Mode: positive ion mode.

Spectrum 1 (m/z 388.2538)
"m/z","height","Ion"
"89.0600","415","C4H9O2+ from *CCOCCO"
"92.0043","789",""
"177.1118","223","C8H17O4+ from *CCOCCOCCOCCO"
"371.2285","1000","C16H35O9+ (loss of NH3)"
"371.8478","253",""
"388.2542","368","C16H38NO9+ (precursor)"
Assignment: Octaethylene glycol, OCCOCCOCCOCCOCCOCCOCCOCCO; C16H34O9, [M+NH4]+. No standard was run. Eluted at 0.3 min. CE 53.
Structure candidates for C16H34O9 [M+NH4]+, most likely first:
- 0.91 Octaethylene glycol, OCCOCCOCCOCCOCCOCCOCCOCCO
- 0.09 something else

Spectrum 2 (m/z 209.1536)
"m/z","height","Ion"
"53.0389","155","C4H5+ (loss of C9H16O2)"
"55.0183","138","C3H3O+ (loss of C10H18O)"
"55.0546","378","C4H7+ (loss of C9H14O2)"
"59.0369","164",""
"65.0387","98","C5H5+ (loss of C8H16O2)"
"67.0544","864","C5H7+ (loss of C8H14O2)"
"69.0700","182","C5H9+ (loss of C8H12O2)"
"72.0445","138",""
"79.0543","608","C6H7+ (loss of C7H14O2)"
"81.0700","1000","C6H9+ (loss of C7H12O2)"
"83.0854","113","C6H11+ (loss of C7H10O2)"
"91.0542","371","C7H7+ (loss of C6H14O2)"
"92.0053","159",""
"93.0701","327","C7H9+ (loss of C6H12O2)"
"95.0493","200","C6H7O+ (loss of C7H14O)"
"95.0856","643","C7H11+ (loss of C6H10O2)"
"97.0649","163","C6H9O+ (loss of C7H12O)"
"105.0699","130","C8H9+ (loss of C5H12O2)"
"107.0857","252","C8H11+ (loss of C5H10O2)"
"109.1011","131","C8H13+ (loss of C5H8O2)"
"111.0810","103","C7H11O+ (loss of C6H10O)"
"121.1016","107","C9H13+ (loss of C4H8O2)"
"131.0858","206","C10H11+ (loss of C3H10O2)"
"149.0966","117","C10H13O+ (loss of C3H8O)"
"149.1329","102","C11H17+ (loss of C2H4O2)"
"173.1328","188","C13H17+ (loss of 2 H2O)"
"191.1435","140","C13H19O+ (loss of H2O)"
"209.1536","455","C13H21O2+ (precursor)"
Assignment: The ion is C13H21O2+. Eluted at 0.9 min. CE 53.

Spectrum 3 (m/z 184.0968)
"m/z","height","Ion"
"67.0543","107","C5H7+ (loss of C4H7NO3)"
"69.0332","62","C4H5O+ (loss of C5H9NO2)"
"69.0701","307","C5H9+ (loss of C4H5NO3)"
"82.0651","58","C5H8N+ (loss of C4H6O3)"
"91.0539","66","C7H7+ (loss of C2H7NO3)"
"92.0023","74",""
"93.0697","64","C7H9+ (loss of C2H5NO3)"
"94.0652","64","C6H8N+ (loss of C3H6O3)"
"95.0495","66","C6H7O+ (loss of C3H7NO2)"
"96.0808","151","C6H10N+ (loss of C3H4O3)"
"110.0603","273","C6H8NO+ (loss of C3H6O2)"
"110.0966","400","C7H12N+ (loss of C2H2O3)"
"111.0682","271",""
"122.9947","60",""
"124.0758","435","C7H10NO+ (loss of C2H4O2)"
"138.0916","841","C8H12NO+ (loss of CH2O2)"
"156.1025","150","C8H14NO2+ (loss of CO)"
"184.0972","1000","C9H14NO3+ (precursor)"
Assignment: The ion is C9H14NO3+. Eluted at 1.8 min. CE 53.

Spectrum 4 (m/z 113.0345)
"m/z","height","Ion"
"57.0576","48",""
"70.0290","484","C3H4NO+ (loss of HNCO)"
"72.0811","185",""
"92.0025","49",""
"96.0081","326","C4H2NO2+ (loss of NH3)"
"113.0347","1000","C4H5N2O2+ (precursor)"
Assignment: Ion C4H5N2O2+, likely [M+H]+ of C4H4N2O2; structure open. Eluted at 1.9 min. CE 53.
Structure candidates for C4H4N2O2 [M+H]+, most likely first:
- 0.14 Uracil, O=c1cc[nH]c(=O)[nH]1
- 0.06 4-iminooxazin-3-one, N=c1cco[nH]c1=O
- 0.80 something else

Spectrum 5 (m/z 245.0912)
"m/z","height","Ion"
"55.0547","14",""
"58.9954","54",""
"70.0654","30",""
"81.0703","23",""
"85.0111","29",""
"89.0393","17",""
"92.0002","21",""
"92.0048","18",""
"102.0374","26",""
"115.0544","923","C9H7+ (loss of C4H6N2O3)"
"124.1206","24",""
"139.9596","16",""
"141.0580","25",""
"142.0649","84","C10H8N+ (loss of C3H5NO3)"
"158.1005","17",""
"170.0602","1000","C11H8NO+ (loss of C2H5NO2)"
"204.1064","67",""
"213.1235","22",""
Assignment: Ion C13H13N2O3+, likely [M+H]+ of C13H12N2O3; structure open. Eluted at 1.9 min. CE 53.
Structure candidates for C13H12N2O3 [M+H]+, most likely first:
- 0.21 2-[3-(1H-indol-2-yl)prop-2-enoylamino]acetic acid, O=C(O)CNC(=O)C=Cc1cc2ccccc2[nH]1
- 0.18 Indolyl-3-acryloylglycine, O=C(O)CNC(=O)C=Cc1c[nH]c2ccccc12
- 0.61 something else

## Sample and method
Acquired on: Thermo Q Exactive Orbitrap
Preparation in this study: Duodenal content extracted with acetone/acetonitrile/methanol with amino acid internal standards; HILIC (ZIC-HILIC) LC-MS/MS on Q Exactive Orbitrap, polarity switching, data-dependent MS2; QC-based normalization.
Run type: pooled QC
Sample metadata: treatment group: Quality Control; material: Duodenum; chromatography: HILIC; Merck SeQuant ZIC-HILIC (150 x 2.1 mm, 5 µm); sample source: Quality Control
Data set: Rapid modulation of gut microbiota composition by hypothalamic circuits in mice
